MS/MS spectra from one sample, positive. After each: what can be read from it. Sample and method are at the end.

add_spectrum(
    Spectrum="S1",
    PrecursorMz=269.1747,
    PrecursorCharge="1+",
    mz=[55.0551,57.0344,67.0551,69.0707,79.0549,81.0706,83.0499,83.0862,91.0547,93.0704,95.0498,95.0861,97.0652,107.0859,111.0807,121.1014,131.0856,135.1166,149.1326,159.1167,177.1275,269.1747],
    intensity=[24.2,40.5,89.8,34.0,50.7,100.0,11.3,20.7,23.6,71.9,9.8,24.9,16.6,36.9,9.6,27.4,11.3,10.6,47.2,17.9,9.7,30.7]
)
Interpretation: Ion formula C15H25O4+; adduct and structure open. CE 27.5.
Assigned peaks: 55.0551: C4H7+; 57.0344: C3H5O+; 67.0551: C5H7+; 69.0707: C5H9+; 79.0549: C6H7+ (C9H18O4 lost); 81.0706: C6H9+ (C9H16O4 lost); 83.0499: C5H7O+ (C10H18O3 lost); 83.0862: C6H11+ (C9H14O4 lost); 91.0547: C7H7+ (C8H18O4 lost); 93.0704: C7H9+ (C8H16O4 lost); 95.0498: C6H7O+ (C9H18O3 lost); 95.0861: C7H11+ (C8H14O4 lost); 97.0652: C6H9O+ (C9H16O3 lost); 107.0859: C8H11+ (C7H14O4 lost); 111.0807: C7H11O+ (C8H14O3 lost); 121.1014: C9H13+ (C6H12O4 lost); 131.0856: C10H11+ (C5H14O4 lost); 135.1166: C10H15+ (C5H10O4 lost); 149.1326: C11H17+ (C4H8O4 lost); 159.1167: C12H15+ (C3H10O4 lost); 177.1275: C12H17O+ (C3H8O3 lost); 269.1747: C15H25O4+ (precursor)

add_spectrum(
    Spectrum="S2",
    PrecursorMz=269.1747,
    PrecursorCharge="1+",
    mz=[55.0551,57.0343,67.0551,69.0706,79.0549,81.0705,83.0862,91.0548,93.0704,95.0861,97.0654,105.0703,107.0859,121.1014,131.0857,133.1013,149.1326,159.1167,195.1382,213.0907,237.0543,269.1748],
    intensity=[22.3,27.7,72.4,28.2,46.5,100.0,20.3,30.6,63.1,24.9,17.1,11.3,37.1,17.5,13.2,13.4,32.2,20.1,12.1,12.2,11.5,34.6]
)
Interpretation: Ion formula C15H25O4+; adduct and structure open. CE 27.5.
Assigned peaks: 55.0551: C4H7+; 57.0343: C3H5O+; 67.0551: C5H7+; 69.0706: C5H9+; 79.0549: C6H7+ (C9H18O4 lost); 81.0705: C6H9+ (C9H16O4 lost); 83.0862: C6H11+ (C9H14O4 lost); 91.0548: C7H7+ (C8H18O4 lost); 93.0704: C7H9+ (C8H16O4 lost); 95.0861: C7H11+ (C8H14O4 lost); 97.0654: C6H9O+ (C9H16O3 lost); 105.0703: C8H9+ (C7H16O4 lost); 107.0859: C8H11+ (C7H14O4 lost); 121.1014: C9H13+ (C6H12O4 lost); 131.0857: C10H11+ (C5H14O4 lost); 133.1013: C10H13+ (C5H12O4 lost); 149.1326: C11H17+ (C4H8O4 lost); 159.1167: C12H15+ (C3H10O4 lost); 195.1382: C12H19O2+ (C3H6O2 lost); 269.1748: C15H25O4+ (precursor)

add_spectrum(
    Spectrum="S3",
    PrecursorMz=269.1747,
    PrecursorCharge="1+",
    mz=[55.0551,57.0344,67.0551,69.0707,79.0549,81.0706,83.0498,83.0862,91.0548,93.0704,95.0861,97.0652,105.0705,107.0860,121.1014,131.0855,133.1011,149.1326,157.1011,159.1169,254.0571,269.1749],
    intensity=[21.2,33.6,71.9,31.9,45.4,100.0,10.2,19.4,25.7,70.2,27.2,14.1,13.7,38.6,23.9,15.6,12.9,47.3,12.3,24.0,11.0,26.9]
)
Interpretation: Ion formula C15H25O4+; adduct and structure open. CE 27.5.
Assigned peaks: 55.0551: C4H7+; 57.0344: C3H5O+; 67.0551: C5H7+; 69.0707: C5H9+; 79.0549: C6H7+ (C9H18O4 lost); 81.0706: C6H9+ (C9H16O4 lost); 83.0498: C5H7O+ (C10H18O3 lost); 83.0862: C6H11+ (C9H14O4 lost); 91.0548: C7H7+ (C8H18O4 lost); 93.0704: C7H9+ (C8H16O4 lost); 95.0861: C7H11+ (C8H14O4 lost); 97.0652: C6H9O+ (C9H16O3 lost); 105.0705: C8H9+ (C7H16O4 lost); 107.0860: C8H11+ (C7H14O4 lost); 121.1014: C9H13+ (C6H12O4 lost); 131.0855: C10H11+ (C5H14O4 lost); 133.1011: C10H13+ (C5H12O4 lost); 149.1326: C11H17+ (C4H8O4 lost); 157.1011: C12H13+ (C3H12O4 lost); 159.1169: C12H15+ (C3H10O4 lost); 269.1749: C15H25O4+ (precursor)

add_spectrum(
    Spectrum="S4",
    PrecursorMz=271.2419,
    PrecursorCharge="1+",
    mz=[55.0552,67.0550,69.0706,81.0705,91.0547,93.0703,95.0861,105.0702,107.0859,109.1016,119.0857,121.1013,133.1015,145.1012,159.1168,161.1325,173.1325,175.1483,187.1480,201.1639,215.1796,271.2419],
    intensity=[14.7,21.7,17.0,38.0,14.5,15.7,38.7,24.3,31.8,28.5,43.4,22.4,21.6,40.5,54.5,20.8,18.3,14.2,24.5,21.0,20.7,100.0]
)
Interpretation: Ion formula C20H31+; adduct and structure open. CE 27.5.
Assigned peaks: 55.0552: C4H7+; 67.0550: C5H7+; 69.0706: C5H9+; 81.0705: C6H9+ (C14H22 lost); 91.0547: C7H7+ (C13H24 lost); 93.0703: C7H9+ (C13H22 lost); 95.0861: C7H11+ (C13H20 lost); 105.0702: C8H9+ (C12H22 lost); 107.0859: C8H11+ (C12H20 lost); 109.1016: C8H13+ (C12H18 lost); 119.0857: C9H11+ (C11H20 lost); 121.1013: C9H13+ (C11H18 lost); 133.1015: C10H13+ (C10H18 lost); 145.1012: C11H13+ (C9H18 lost); 159.1168: C12H15+ (C8H16 lost); 161.1325: C12H17+ (C8H14 lost); 173.1325: C13H17+ (C7H14 lost); 175.1483: C13H19+ (C7H12 lost); 187.1480: C14H19+ (C6H12 lost); 201.1639: C15H21+ (C5H10 lost); 215.1796: C16H23+ (C4H8 lost); 271.2419: C20H31+ (precursor)

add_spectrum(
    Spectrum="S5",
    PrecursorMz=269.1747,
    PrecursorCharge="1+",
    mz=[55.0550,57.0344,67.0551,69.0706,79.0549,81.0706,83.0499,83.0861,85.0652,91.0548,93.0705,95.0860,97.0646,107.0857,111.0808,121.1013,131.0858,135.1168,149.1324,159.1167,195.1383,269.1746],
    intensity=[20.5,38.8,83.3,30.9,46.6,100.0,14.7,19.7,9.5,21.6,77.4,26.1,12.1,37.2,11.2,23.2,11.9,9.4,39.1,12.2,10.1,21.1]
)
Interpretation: Ion formula C15H25O4+; adduct and structure open. CE 27.5.
Assigned peaks: 55.0550: C4H7+; 57.0344: C3H5O+; 67.0551: C5H7+; 69.0706: C5H9+; 79.0549: C6H7+ (C9H18O4 lost); 81.0706: C6H9+ (C9H16O4 lost); 83.0499: C5H7O+ (C10H18O3 lost); 83.0861: C6H11+ (C9H14O4 lost); 85.0652: C5H9O+ (C10H16O3 lost); 91.0548: C7H7+ (C8H18O4 lost); 93.0705: C7H9+ (C8H16O4 lost); 95.0860: C7H11+ (C8H14O4 lost); 97.0646: C6H9O+ (C9H16O3 lost); 107.0857: C8H11+ (C7H14O4 lost); 111.0808: C7H11O+ (C8H14O3 lost); 121.1013: C9H13+ (C6H12O4 lost); 131.0858: C10H11+ (C5H14O4 lost); 135.1168: C10H15+ (C5H10O4 lost); 149.1324: C11H17+ (C4H8O4 lost); 159.1167: C12H15+ (C3H10O4 lost); 195.1383: C12H19O2+ (C3H6O2 lost); 269.1746: C15H25O4+ (precursor)

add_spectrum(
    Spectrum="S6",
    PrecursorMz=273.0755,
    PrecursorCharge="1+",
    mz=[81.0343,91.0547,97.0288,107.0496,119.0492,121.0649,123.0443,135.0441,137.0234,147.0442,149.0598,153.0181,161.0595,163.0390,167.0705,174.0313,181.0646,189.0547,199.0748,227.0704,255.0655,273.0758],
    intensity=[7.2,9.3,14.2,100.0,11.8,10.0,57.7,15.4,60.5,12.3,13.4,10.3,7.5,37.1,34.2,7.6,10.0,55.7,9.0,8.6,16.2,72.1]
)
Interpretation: C15H13O5+; most likely C15H12O5 as [M+H]+. No structure assigned. CE 27.5.
Assigned peaks: 81.0343: C5H5O+ (C10H8O4 lost); 91.0547: C7H7+ (C8H6O5 lost); 97.0288: C5H5O2+ (C10H8O3 lost); 107.0496: C7H7O+ (C8H6O4 lost); 119.0492: C8H7O+ (C7H6O4 lost); 121.0649: C8H9O+ (C7H4O4 lost); 123.0443: C7H7O2+ (C8H6O3 lost); 135.0441: C8H7O2+ (C7H6O3 lost); 137.0234: C7H5O3+ (C8H8O2 lost); 147.0442: C9H7O2+ (C6H6O3 lost); 149.0598: C9H9O2+ (C6H4O3 lost); 153.0181: C7H5O4+ (C8H8O lost); 161.0595: C10H9O2+ (C5H4O3 lost); 163.0390: C9H7O3+ (C6H6O2 lost); 181.0646: C13H9O+ (C2H4O4 lost); 189.0547: C11H9O3+ (C4H4O2 lost); 199.0748: C13H11O2+ (C2H2O3 lost); 227.0704: C14H11O3+ (CH2O2 lost); 255.0655: C15H11O4+ (H2O lost); 273.0758: C15H13O5+ (precursor)
Ranked candidates for C15H12O5 [M+H]+: Garbanzol, O=C1c2ccc(O)cc2OC(c2ccc(O)cc2)C1O: 15%; 3',4',7-trihydroxyisoflavanone, O=C1c2ccc(O)cc2OCC1c1ccc(O)c(O)c1: 6%; not listed: 79%

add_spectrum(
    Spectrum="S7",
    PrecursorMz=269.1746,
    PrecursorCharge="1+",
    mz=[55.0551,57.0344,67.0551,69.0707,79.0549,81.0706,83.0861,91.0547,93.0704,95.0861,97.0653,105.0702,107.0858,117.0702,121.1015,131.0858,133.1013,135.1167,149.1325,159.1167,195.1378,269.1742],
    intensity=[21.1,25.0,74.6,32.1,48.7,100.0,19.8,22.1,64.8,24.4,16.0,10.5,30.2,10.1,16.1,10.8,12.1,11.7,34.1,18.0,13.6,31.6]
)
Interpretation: Ion formula C15H25O4+; adduct and structure open. CE 27.5.
Assigned peaks: 55.0551: C4H7+; 57.0344: C3H5O+; 67.0551: C5H7+; 69.0707: C5H9+; 79.0549: C6H7+ (C9H18O4 lost); 81.0706: C6H9+ (C9H16O4 lost); 83.0861: C6H11+ (C9H14O4 lost); 91.0547: C7H7+ (C8H18O4 lost); 93.0704: C7H9+ (C8H16O4 lost); 95.0861: C7H11+ (C8H14O4 lost); 97.0653: C6H9O+ (C9H16O3 lost); 105.0702: C8H9+ (C7H16O4 lost); 107.0858: C8H11+ (C7H14O4 lost); 117.0702: C9H9+ (C6H16O4 lost); 121.1015: C9H13+ (C6H12O4 lost); 131.0858: C10H11+ (C5H14O4 lost); 133.1013: C10H13+ (C5H12O4 lost); 135.1167: C10H15+ (C5H10O4 lost); 149.1325: C11H17+ (C4H8O4 lost); 159.1167: C12H15+ (C3H10O4 lost); 195.1378: C12H19O2+ (C3H6O2 lost); 269.1742: C15H25O4+ (precursor)

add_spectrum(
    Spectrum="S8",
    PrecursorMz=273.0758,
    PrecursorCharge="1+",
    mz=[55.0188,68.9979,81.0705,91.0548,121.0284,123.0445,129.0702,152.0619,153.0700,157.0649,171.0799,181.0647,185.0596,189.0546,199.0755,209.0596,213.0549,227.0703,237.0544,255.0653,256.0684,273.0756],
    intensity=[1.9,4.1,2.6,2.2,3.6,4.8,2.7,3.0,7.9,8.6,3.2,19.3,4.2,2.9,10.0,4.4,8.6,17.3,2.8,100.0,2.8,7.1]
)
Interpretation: C15H13O5+; most likely C15H12O5 as [M+H]+. No structure assigned. CE 27.5.
Assigned peaks: 68.9979: C3HO2+; 123.0445: C7H7O2+ (C8H6O3 lost); 153.0700: C12H9+ (C3H4O5 lost); 157.0649: C11H9O+ (C4H4O4 lost); 181.0647: C13H9O+ (C2H4O4 lost); 185.0596: C12H9O2+ (C3H4O3 lost); 199.0755: C13H11O2+ (C2H2O3 lost); 209.0596: C14H9O2+ (CH2O2 + H2O lost); 213.0549: C13H9O3+ (C2H4O2 lost); 227.0703: C14H11O3+ (CH2O2 lost); 255.0653: C15H11O4+ (H2O lost); 273.0756: C15H13O5+ (precursor)
Ranked candidates for C15H12O5 [M+H]+: Thunberginol c, O=C1OC(c2ccc(O)cc2)Cc2cc(O)cc(O)c21: 14%; not listed: 86%

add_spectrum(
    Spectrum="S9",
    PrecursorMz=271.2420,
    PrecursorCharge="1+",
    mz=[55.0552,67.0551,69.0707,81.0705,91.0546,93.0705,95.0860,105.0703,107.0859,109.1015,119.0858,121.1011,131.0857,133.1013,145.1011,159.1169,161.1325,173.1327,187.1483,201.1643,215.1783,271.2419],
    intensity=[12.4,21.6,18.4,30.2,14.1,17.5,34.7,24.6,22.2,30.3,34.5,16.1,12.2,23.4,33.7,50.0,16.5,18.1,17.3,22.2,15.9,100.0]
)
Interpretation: Ion formula C20H31+; adduct and structure open. CE 27.5.
Assigned peaks: 55.0552: C4H7+; 67.0551: C5H7+; 69.0707: C5H9+; 81.0705: C6H9+ (C14H22 lost); 91.0546: C7H7+ (C13H24 lost); 93.0705: C7H9+ (C13H22 lost); 95.0860: C7H11+ (C13H20 lost); 105.0703: C8H9+ (C12H22 lost); 107.0859: C8H11+ (C12H20 lost); 109.1015: C8H13+ (C12H18 lost); 119.0858: C9H11+ (C11H20 lost); 121.1011: C9H13+ (C11H18 lost); 131.0857: C10H11+ (C10H20 lost); 133.1013: C10H13+ (C10H18 lost); 145.1011: C11H13+ (C9H18 lost); 159.1169: C12H15+ (C8H16 lost); 161.1325: C12H17+ (C8H14 lost); 173.1327: C13H17+ (C7H14 lost); 187.1483: C14H19+ (C6H12 lost); 201.1643: C15H21+ (C5H10 lost); 271.2419: C20H31+ (precursor)

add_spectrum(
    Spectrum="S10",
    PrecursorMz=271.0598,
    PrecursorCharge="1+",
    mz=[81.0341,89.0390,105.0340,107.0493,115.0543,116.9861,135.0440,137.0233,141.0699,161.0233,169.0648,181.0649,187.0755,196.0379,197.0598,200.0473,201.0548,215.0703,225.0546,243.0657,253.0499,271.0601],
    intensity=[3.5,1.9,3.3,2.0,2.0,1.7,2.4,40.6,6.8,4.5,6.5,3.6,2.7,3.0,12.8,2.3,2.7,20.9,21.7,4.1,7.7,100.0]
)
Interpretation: Ion formula C15H11O5+; adduct and structure open. CE 27.5.
Assigned peaks: 81.0341: C5H5O+ (C10H6O4 lost); 89.0390: C7H5+ (C8H6O5 lost); 105.0340: C7H5O+ (C8H6O4 lost); 107.0493: C7H7O+ (C8H4O4 lost); 115.0543: C9H7+ (C6H4O5 lost); 135.0440: C8H7O2+ (C7H4O3 lost); 137.0233: C7H5O3+ (C8H6O2 lost); 141.0699: C11H9+ (C4H2O5 lost); 161.0233: C9H5O3+ (C6H6O2 lost); 169.0648: C12H9O+ (C3H2O4 lost); 181.0649: C13H9O+ (C2H2O4 lost); 187.0755: C12H11O2+ (C3O3 lost); 197.0598: C13H9O2+ (C2H2O3 lost); 201.0548: C12H9O3+ (C3H2O2 lost); 215.0703: C13H11O3+ (C2O2 lost); 225.0546: C14H9O3+ (CH2O2 lost); 243.0657: C14H11O4+ (CO lost); 253.0499: C15H9O4+ (H2O lost); 271.0601: C15H11O5+ (precursor)

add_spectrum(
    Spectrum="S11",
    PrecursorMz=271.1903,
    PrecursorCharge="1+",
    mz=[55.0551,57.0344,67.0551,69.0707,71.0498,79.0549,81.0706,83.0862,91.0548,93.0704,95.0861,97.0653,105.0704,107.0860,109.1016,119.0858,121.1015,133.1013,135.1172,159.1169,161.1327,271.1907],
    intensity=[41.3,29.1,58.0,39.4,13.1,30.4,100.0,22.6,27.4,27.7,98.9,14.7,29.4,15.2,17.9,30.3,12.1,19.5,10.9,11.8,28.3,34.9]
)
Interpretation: Ion formula C15H27O4+; adduct and structure open. CE 27.5.
Assigned peaks: 55.0551: C4H7+; 57.0344: C3H5O+; 67.0551: C5H7+; 69.0707: C5H9+; 71.0498: C4H7O+; 79.0549: C6H7+ (C9H20O4 lost); 81.0706: C6H9+ (C9H18O4 lost); 83.0862: C6H11+ (C9H16O4 lost); 91.0548: C7H7+ (C8H20O4 lost); 93.0704: C7H9+ (C8H18O4 lost); 95.0861: C7H11+ (C8H16O4 lost); 97.0653: C6H9O+ (C9H18O3 lost); 105.0704: C8H9+ (C7H18O4 lost); 107.0860: C8H11+ (C7H16O4 lost); 109.1016: C8H13+ (C7H14O4 lost); 119.0858: C9H11+ (C6H16O4 lost); 121.1015: C9H13+ (C6H14O4 lost); 133.1013: C10H13+ (C5H14O4 lost); 135.1172: C10H15+ (C5H12O4 lost); 159.1169: C12H15+ (C3H12O4 lost); 161.1327: C12H17+ (C3H10O4 lost); 271.1907: C15H27O4+ (precursor)

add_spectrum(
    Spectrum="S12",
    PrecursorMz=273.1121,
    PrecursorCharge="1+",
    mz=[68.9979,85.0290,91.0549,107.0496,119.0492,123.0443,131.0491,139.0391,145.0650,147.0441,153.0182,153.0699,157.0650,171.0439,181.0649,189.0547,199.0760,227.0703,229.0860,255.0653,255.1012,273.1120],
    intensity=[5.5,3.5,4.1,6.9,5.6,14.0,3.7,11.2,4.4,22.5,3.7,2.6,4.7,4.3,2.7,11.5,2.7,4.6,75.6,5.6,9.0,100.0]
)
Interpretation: Ion formula C16H17O4+; adduct and structure open. CE 27.5.
Assigned peaks: 68.9979: C3HO2+; 85.0290: C4H5O2+ (C12H12O2 lost); 91.0549: C7H7+ (C9H10O4 lost); 107.0496: C7H7O+ (C9H10O3 lost); 119.0492: C8H7O+ (C8H10O3 lost); 123.0443: C7H7O2+ (C9H10O2 lost); 131.0491: C9H7O+ (C7H10O3 lost); 139.0391: C7H7O3+ (C9H10O lost); 145.0650: C10H9O+ (C6H8O3 lost); 147.0441: C9H7O2+ (C7H10O2 lost); 153.0182: C7H5O4+ (C9H12 lost); 157.0650: C11H9O+ (C5H8O3 lost); 171.0439: C11H7O2+ (C5H10O2 lost); 189.0547: C11H9O3+ (C5H8O lost); 227.0703: C14H11O3+ (C2H6O lost); 229.0860: C14H13O3+ (C2H4O lost); 255.1012: C16H15O3+ (H2O lost); 273.1120: C16H17O4+ (precursor)

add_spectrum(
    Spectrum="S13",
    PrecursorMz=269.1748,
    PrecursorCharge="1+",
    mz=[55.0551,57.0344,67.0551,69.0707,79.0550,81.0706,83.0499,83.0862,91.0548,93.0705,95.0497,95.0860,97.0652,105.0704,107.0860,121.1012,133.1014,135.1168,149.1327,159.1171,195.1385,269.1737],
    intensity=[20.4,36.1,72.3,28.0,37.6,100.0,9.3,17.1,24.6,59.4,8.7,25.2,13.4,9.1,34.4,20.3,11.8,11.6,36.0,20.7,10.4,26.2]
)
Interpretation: Ion formula C15H25O4+; adduct and structure open. CE 27.5.
Assigned peaks: 55.0551: C4H7+; 57.0344: C3H5O+; 67.0551: C5H7+; 69.0707: C5H9+; 79.0550: C6H7+ (C9H18O4 lost); 81.0706: C6H9+ (C9H16O4 lost); 83.0499: C5H7O+ (C10H18O3 lost); 83.0862: C6H11+ (C9H14O4 lost); 91.0548: C7H7+ (C8H18O4 lost); 93.0705: C7H9+ (C8H16O4 lost); 95.0497: C6H7O+ (C9H18O3 lost); 95.0860: C7H11+ (C8H14O4 lost); 97.0652: C6H9O+ (C9H16O3 lost); 105.0704: C8H9+ (C7H16O4 lost); 107.0860: C8H11+ (C7H14O4 lost); 121.1012: C9H13+ (C6H12O4 lost); 133.1014: C10H13+ (C5H12O4 lost); 135.1168: C10H15+ (C5H10O4 lost); 149.1327: C11H17+ (C4H8O4 lost); 159.1171: C12H15+ (C3H10O4 lost); 195.1385: C12H19O2+ (C3H6O2 lost); 269.1737: C15H25O4+ (precursor)

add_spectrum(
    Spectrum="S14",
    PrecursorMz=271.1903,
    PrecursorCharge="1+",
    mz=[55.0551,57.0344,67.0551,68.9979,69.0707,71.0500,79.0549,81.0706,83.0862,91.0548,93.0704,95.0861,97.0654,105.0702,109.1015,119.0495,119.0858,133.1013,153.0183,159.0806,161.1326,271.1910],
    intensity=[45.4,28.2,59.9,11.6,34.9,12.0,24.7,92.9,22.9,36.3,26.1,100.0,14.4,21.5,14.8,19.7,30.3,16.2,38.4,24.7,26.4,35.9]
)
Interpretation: Ion formula C15H27O4+; adduct and structure open. CE 27.5.
Assigned peaks: 55.0551: C4H7+; 57.0344: C3H5O+; 67.0551: C5H7+; 68.9979: C3HO2+; 69.0707: C5H9+; 71.0500: C4H7O+; 79.0549: C6H7+ (C9H20O4 lost); 81.0706: C6H9+ (C9H18O4 lost); 83.0862: C6H11+ (C9H16O4 lost); 91.0548: C7H7+ (C8H20O4 lost); 93.0704: C7H9+ (C8H18O4 lost); 95.0861: C7H11+ (C8H16O4 lost); 97.0654: C6H9O+ (C9H18O3 lost); 105.0702: C8H9+ (C7H18O4 lost); 109.1015: C8H13+ (C7H14O4 lost); 119.0495: C8H7O+ (C7H20O3 lost); 119.0858: C9H11+ (C6H16O4 lost); 133.1013: C10H13+ (C5H14O4 lost); 161.1326: C12H17+ (C3H10O4 lost); 271.1910: C15H27O4+ (precursor)

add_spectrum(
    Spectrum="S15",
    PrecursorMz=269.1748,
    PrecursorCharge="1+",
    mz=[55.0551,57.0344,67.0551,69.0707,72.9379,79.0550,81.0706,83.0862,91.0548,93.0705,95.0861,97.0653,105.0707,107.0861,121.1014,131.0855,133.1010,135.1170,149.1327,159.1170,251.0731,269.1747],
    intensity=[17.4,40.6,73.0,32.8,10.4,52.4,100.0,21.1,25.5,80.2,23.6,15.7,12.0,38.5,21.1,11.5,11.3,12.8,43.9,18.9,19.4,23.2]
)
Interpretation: Ion formula C15H25O4+; adduct and structure open. CE 27.5.
Assigned peaks: 55.0551: C4H7+; 57.0344: C3H5O+; 67.0551: C5H7+; 69.0707: C5H9+; 79.0550: C6H7+ (C9H18O4 lost); 81.0706: C6H9+ (C9H16O4 lost); 83.0862: C6H11+ (C9H14O4 lost); 91.0548: C7H7+ (C8H18O4 lost); 93.0705: C7H9+ (C8H16O4 lost); 95.0861: C7H11+ (C8H14O4 lost); 97.0653: C6H9O+ (C9H16O3 lost); 105.0707: C8H9+ (C7H16O4 lost); 107.0861: C8H11+ (C7H14O4 lost); 121.1014: C9H13+ (C6H12O4 lost); 131.0855: C10H11+ (C5H14O4 lost); 133.1010: C10H13+ (C5H12O4 lost); 135.1170: C10H15+ (C5H10O4 lost); 149.1327: C11H17+ (C4H8O4 lost); 159.1170: C12H15+ (C3H10O4 lost); 269.1747: C15H25O4+ (precursor)

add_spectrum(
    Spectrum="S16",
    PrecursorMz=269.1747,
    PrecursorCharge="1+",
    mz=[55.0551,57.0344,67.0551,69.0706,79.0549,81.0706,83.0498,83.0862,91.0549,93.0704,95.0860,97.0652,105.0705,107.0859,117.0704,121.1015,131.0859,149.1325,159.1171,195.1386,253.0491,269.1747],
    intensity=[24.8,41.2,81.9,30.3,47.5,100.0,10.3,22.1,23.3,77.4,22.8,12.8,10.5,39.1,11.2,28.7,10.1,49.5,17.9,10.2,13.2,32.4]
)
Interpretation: Ion formula C15H25O4+; adduct and structure open. CE 27.5.
Assigned peaks: 55.0551: C4H7+; 57.0344: C3H5O+; 67.0551: C5H7+; 69.0706: C5H9+; 79.0549: C6H7+ (C9H18O4 lost); 81.0706: C6H9+ (C9H16O4 lost); 83.0498: C5H7O+ (C10H18O3 lost); 83.0862: C6H11+ (C9H14O4 lost); 91.0549: C7H7+ (C8H18O4 lost); 93.0704: C7H9+ (C8H16O4 lost); 95.0860: C7H11+ (C8H14O4 lost); 97.0652: C6H9O+ (C9H16O3 lost); 105.0705: C8H9+ (C7H16O4 lost); 107.0859: C8H11+ (C7H14O4 lost); 117.0704: C9H9+ (C6H16O4 lost); 121.1015: C9H13+ (C6H12O4 lost); 131.0859: C10H11+ (C5H14O4 lost); 149.1325: C11H17+ (C4H8O4 lost); 159.1171: C12H15+ (C3H10O4 lost); 195.1386: C12H19O2+ (C3H6O2 lost); 269.1747: C15H25O4+ (precursor)

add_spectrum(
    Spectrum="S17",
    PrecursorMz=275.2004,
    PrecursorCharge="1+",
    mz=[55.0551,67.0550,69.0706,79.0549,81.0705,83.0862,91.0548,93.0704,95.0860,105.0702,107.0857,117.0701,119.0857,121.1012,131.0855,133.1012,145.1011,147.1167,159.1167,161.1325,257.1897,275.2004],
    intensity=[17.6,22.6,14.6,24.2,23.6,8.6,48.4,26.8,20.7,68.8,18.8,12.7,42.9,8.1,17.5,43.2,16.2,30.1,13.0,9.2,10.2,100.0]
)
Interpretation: Ion formula C18H27O2+; adduct and structure open. CE 27.5.
Assigned peaks: 55.0551: C4H7+; 67.0550: C5H7+; 69.0706: C5H9+; 79.0549: C6H7+ (C12H20O2 lost); 81.0705: C6H9+ (C12H18O2 lost); 83.0862: C6H11+ (C12H16O2 lost); 91.0548: C7H7+ (C11H20O2 lost); 93.0704: C7H9+ (C11H18O2 lost); 95.0860: C7H11+ (C11H16O2 lost); 105.0702: C8H9+ (C10H18O2 lost); 107.0857: C8H11+ (C10H16O2 lost); 117.0701: C9H9+ (C9H18O2 lost); 119.0857: C9H11+ (C9H16O2 lost); 121.1012: C9H13+ (C9H14O2 lost); 131.0855: C10H11+ (C8H16O2 lost); 133.1012: C10H13+ (C8H14O2 lost); 145.1011: C11H13+ (C7H14O2 lost); 147.1167: C11H15+ (C7H12O2 lost); 159.1167: C12H15+ (C6H12O2 lost); 161.1325: C12H17+ (C6H10O2 lost); 257.1897: C18H25O+ (H2O lost); 275.2004: C18H27O2+ (precursor)

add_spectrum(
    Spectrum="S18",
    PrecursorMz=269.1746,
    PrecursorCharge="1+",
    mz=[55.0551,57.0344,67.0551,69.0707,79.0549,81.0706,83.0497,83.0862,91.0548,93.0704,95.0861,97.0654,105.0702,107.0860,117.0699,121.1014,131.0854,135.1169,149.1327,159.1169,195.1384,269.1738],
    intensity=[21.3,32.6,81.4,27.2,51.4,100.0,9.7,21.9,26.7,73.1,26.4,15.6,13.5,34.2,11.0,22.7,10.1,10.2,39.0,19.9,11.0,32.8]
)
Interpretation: Ion formula C15H25O4+; adduct and structure open. CE 27.5.
Assigned peaks: 55.0551: C4H7+; 57.0344: C3H5O+; 67.0551: C5H7+; 69.0707: C5H9+; 79.0549: C6H7+ (C9H18O4 lost); 81.0706: C6H9+ (C9H16O4 lost); 83.0497: C5H7O+ (C10H18O3 lost); 83.0862: C6H11+ (C9H14O4 lost); 91.0548: C7H7+ (C8H18O4 lost); 93.0704: C7H9+ (C8H16O4 lost); 95.0861: C7H11+ (C8H14O4 lost); 97.0654: C6H9O+ (C9H16O3 lost); 105.0702: C8H9+ (C7H16O4 lost); 107.0860: C8H11+ (C7H14O4 lost); 117.0699: C9H9+ (C6H16O4 lost); 121.1014: C9H13+ (C6H12O4 lost); 131.0854: C10H11+ (C5H14O4 lost); 135.1169: C10H15+ (C5H10O4 lost); 149.1327: C11H17+ (C4H8O4 lost); 159.1169: C12H15+ (C3H10O4 lost); 195.1384: C12H19O2+ (C3H6O2 lost); 269.1738: C15H25O4+ (precursor)

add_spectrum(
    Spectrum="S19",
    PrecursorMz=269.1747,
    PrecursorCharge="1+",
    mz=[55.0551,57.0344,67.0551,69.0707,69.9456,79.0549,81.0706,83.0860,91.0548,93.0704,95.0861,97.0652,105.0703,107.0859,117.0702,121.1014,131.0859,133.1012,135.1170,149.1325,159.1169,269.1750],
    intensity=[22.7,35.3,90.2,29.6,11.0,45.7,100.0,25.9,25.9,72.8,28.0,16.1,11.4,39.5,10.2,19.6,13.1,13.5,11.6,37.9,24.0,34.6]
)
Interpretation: Ion formula C15H25O4+; adduct and structure open. CE 27.5.
Assigned peaks: 55.0551: C4H7+; 57.0344: C3H5O+; 67.0551: C5H7+; 69.0707: C5H9+; 79.0549: C6H7+ (C9H18O4 lost); 81.0706: C6H9+ (C9H16O4 lost); 83.0860: C6H11+ (C9H14O4 lost); 91.0548: C7H7+ (C8H18O4 lost); 93.0704: C7H9+ (C8H16O4 lost); 95.0861: C7H11+ (C8H14O4 lost); 97.0652: C6H9O+ (C9H16O3 lost); 105.0703: C8H9+ (C7H16O4 lost); 107.0859: C8H11+ (C7H14O4 lost); 117.0702: C9H9+ (C6H16O4 lost); 121.1014: C9H13+ (C6H12O4 lost); 131.0859: C10H11+ (C5H14O4 lost); 133.1012: C10H13+ (C5H12O4 lost); 135.1170: C10H15+ (C5H10O4 lost); 149.1325: C11H17+ (C4H8O4 lost); 159.1169: C12H15+ (C3H10O4 lost); 269.1750: C15H25O4+ (precursor)

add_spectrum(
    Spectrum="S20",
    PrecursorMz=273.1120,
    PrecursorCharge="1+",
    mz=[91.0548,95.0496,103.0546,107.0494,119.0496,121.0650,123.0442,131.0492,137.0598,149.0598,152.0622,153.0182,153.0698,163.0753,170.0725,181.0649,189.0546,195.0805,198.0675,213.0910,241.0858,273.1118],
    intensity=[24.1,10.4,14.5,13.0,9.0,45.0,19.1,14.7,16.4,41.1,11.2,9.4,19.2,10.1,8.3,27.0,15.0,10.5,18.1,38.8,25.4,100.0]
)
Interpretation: C16H17O4+; most likely C16H16O4 as [M+H]+. No structure assigned. Class: Stilbenes. CE 27.5.
Assigned peaks: 91.0548: C7H7+ (C9H10O4 lost); 95.0496: C6H7O+ (C10H10O3 lost); 103.0546: C8H7+ (C8H10O4 lost); 107.0494: C7H7O+ (C9H10O3 lost); 119.0496: C8H7O+ (C8H10O3 lost); 121.0650: C8H9O+ (C8H8O3 lost); 123.0442: C7H7O2+ (C9H10O2 lost); 131.0492: C9H7O+ (C7H10O3 lost); 137.0598: C8H9O2+ (C8H8O2 lost); 149.0598: C9H9O2+ (C7H8O2 lost); 152.0622: C12H8+•; 153.0182: C7H5O4+ (C9H12 lost); 153.0698: C12H9+ (C4H8O4 lost); 163.0753: C10H11O2+ (C6H6O2 lost); 170.0725: C12H10O+•; 181.0649: C13H9O+ (C3H8O3 lost); 189.0546: C11H9O3+ (C5H8O lost); 195.0805: C14H11O+ (C2H6O3 lost); 198.0675: C13H10O2+•; 213.0910: C14H13O2+ (C2H4O2 lost); 241.0858: C15H13O3+ (CH4O lost); 273.1118: C16H17O4+ (precursor)

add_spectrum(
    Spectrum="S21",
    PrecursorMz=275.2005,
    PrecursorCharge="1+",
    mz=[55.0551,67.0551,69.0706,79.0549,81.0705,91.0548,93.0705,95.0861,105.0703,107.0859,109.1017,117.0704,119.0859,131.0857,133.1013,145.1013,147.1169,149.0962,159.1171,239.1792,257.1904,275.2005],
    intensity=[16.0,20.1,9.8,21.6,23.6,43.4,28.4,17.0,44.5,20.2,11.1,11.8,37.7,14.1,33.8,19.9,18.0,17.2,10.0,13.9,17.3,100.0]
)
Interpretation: Ion formula C18H27O2+; adduct and structure open. Class: Fatty Acyls. CE 27.5.
Assigned peaks: 55.0551: C4H7+; 67.0551: C5H7+; 69.0706: C5H9+; 79.0549: C6H7+ (C12H20O2 lost); 81.0705: C6H9+ (C12H18O2 lost); 91.0548: C7H7+ (C11H20O2 lost); 93.0705: C7H9+ (C11H18O2 lost); 95.0861: C7H11+ (C11H16O2 lost); 105.0703: C8H9+ (C10H18O2 lost); 107.0859: C8H11+ (C10H16O2 lost); 109.1017: C8H13+ (C10H14O2 lost); 117.0704: C9H9+ (C9H18O2 lost); 119.0859: C9H11+ (C9H16O2 lost); 131.0857: C10H11+ (C8H16O2 lost); 133.1013: C10H13+ (C8H14O2 lost); 145.1013: C11H13+ (C7H14O2 lost); 147.1169: C11H15+ (C7H12O2 lost); 149.0962: C10H13O+ (C8H14O lost); 159.1171: C12H15+ (C6H12O2 lost); 239.1792: C18H23+ (2 H2O lost); 257.1904: C18H25O+ (H2O lost); 275.2005: C18H27O2+ (precursor)

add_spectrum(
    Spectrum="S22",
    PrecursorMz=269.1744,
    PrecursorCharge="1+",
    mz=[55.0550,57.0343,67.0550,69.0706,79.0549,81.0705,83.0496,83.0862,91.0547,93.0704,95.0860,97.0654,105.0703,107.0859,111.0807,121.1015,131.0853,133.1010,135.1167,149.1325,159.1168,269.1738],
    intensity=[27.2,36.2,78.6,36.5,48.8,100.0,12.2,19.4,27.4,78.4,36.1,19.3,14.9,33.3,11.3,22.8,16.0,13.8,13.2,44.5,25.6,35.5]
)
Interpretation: Ion formula C15H25O4+; adduct and structure open. CE 27.5.
Assigned peaks: 55.0550: C4H7+; 57.0343: C3H5O+; 67.0550: C5H7+; 69.0706: C5H9+; 79.0549: C6H7+ (C9H18O4 lost); 81.0705: C6H9+ (C9H16O4 lost); 83.0496: C5H7O+ (C10H18O3 lost); 83.0862: C6H11+ (C9H14O4 lost); 91.0547: C7H7+ (C8H18O4 lost); 93.0704: C7H9+ (C8H16O4 lost); 95.0860: C7H11+ (C8H14O4 lost); 97.0654: C6H9O+ (C9H16O3 lost); 105.0703: C8H9+ (C7H16O4 lost); 107.0859: C8H11+ (C7H14O4 lost); 111.0807: C7H11O+ (C8H14O3 lost); 121.1015: C9H13+ (C6H12O4 lost); 131.0853: C10H11+ (C5H14O4 lost); 133.1010: C10H13+ (C5H12O4 lost); 135.1167: C10H15+ (C5H10O4 lost); 149.1325: C11H17+ (C4H8O4 lost); 159.1168: C12H15+ (C3H10O4 lost); 269.1738: C15H25O4+ (precursor)

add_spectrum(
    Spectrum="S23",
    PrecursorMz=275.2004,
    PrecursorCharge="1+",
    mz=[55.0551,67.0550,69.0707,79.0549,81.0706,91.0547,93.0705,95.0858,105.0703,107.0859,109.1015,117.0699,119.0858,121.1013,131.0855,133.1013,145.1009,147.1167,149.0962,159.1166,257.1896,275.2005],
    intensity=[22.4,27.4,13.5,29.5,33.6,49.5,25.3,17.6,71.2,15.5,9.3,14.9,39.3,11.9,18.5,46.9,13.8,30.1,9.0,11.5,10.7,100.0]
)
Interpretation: Ion formula C18H27O2+; adduct and structure open. CE 27.5.
Assigned peaks: 55.0551: C4H7+; 67.0550: C5H7+; 69.0707: C5H9+; 79.0549: C6H7+ (C12H20O2 lost); 81.0706: C6H9+ (C12H18O2 lost); 91.0547: C7H7+ (C11H20O2 lost); 93.0705: C7H9+ (C11H18O2 lost); 95.0858: C7H11+ (C11H16O2 lost); 105.0703: C8H9+ (C10H18O2 lost); 107.0859: C8H11+ (C10H16O2 lost); 109.1015: C8H13+ (C10H14O2 lost); 117.0699: C9H9+ (C9H18O2 lost); 119.0858: C9H11+ (C9H16O2 lost); 121.1013: C9H13+ (C9H14O2 lost); 131.0855: C10H11+ (C8H16O2 lost); 133.1013: C10H13+ (C8H14O2 lost); 145.1009: C11H13+ (C7H14O2 lost); 147.1167: C11H15+ (C7H12O2 lost); 149.0962: C10H13O+ (C8H14O lost); 159.1166: C12H15+ (C6H12O2 lost); 257.1896: C18H25O+ (H2O lost); 275.2005: C18H27O2+ (precursor)

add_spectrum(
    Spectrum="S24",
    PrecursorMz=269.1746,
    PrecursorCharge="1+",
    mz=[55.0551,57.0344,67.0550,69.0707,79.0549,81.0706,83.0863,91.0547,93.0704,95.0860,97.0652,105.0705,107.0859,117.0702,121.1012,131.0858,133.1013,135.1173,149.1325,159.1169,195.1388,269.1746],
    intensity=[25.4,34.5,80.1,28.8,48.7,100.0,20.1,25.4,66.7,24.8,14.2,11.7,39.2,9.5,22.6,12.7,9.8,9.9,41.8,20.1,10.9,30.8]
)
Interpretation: Ion formula C15H25O4+; adduct and structure open. CE 27.5.
Assigned peaks: 55.0551: C4H7+; 57.0344: C3H5O+; 67.0550: C5H7+; 69.0707: C5H9+; 79.0549: C6H7+ (C9H18O4 lost); 81.0706: C6H9+ (C9H16O4 lost); 83.0863: C6H11+ (C9H14O4 lost); 91.0547: C7H7+ (C8H18O4 lost); 93.0704: C7H9+ (C8H16O4 lost); 95.0860: C7H11+ (C8H14O4 lost); 97.0652: C6H9O+ (C9H16O3 lost); 105.0705: C8H9+ (C7H16O4 lost); 107.0859: C8H11+ (C7H14O4 lost); 117.0702: C9H9+ (C6H16O4 lost); 121.1012: C9H13+ (C6H12O4 lost); 131.0858: C10H11+ (C5H14O4 lost); 133.1013: C10H13+ (C5H12O4 lost); 135.1173: C10H15+ (C5H10O4 lost); 149.1325: C11H17+ (C4H8O4 lost); 159.1169: C12H15+ (C3H10O4 lost); 195.1388: C12H19O2+ (C3H6O2 lost); 269.1746: C15H25O4+ (precursor)

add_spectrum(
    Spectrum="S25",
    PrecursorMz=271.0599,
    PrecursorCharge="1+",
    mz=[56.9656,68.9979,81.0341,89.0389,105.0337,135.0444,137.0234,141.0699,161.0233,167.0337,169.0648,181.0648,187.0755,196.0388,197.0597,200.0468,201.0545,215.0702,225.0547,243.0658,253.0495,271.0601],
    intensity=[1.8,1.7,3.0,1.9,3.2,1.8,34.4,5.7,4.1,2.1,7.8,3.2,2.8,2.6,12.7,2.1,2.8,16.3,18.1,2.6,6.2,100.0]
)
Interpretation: Ion formula C15H11O5+; adduct and structure open. CE 27.5.
Assigned peaks: 68.9979: C3HO2+; 81.0341: C5H5O+ (C10H6O4 lost); 89.0389: C7H5+ (C8H6O5 lost); 105.0337: C7H5O+ (C8H6O4 lost); 135.0444: C8H7O2+ (C7H4O3 lost); 137.0234: C7H5O3+ (C8H6O2 lost); 141.0699: C11H9+ (C4H2O5 lost); 161.0233: C9H5O3+ (C6H6O2 lost); 167.0337: C8H7O4+ (C7H4O lost); 169.0648: C12H9O+ (C3H2O4 lost); 181.0648: C13H9O+ (C2H2O4 lost); 187.0755: C12H11O2+ (C3O3 lost); 197.0597: C13H9O2+ (C2H2O3 lost); 201.0545: C12H9O3+ (C3H2O2 lost); 215.0702: C13H11O3+ (C2O2 lost); 225.0547: C14H9O3+ (CH2O2 lost); 243.0658: C14H11O4+ (CO lost); 253.0495: C15H9O4+ (H2O lost); 271.0601: C15H11O5+ (precursor)

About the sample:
Study organism: Indigofera bungeana
Instrument: Q Exactive
Dataset: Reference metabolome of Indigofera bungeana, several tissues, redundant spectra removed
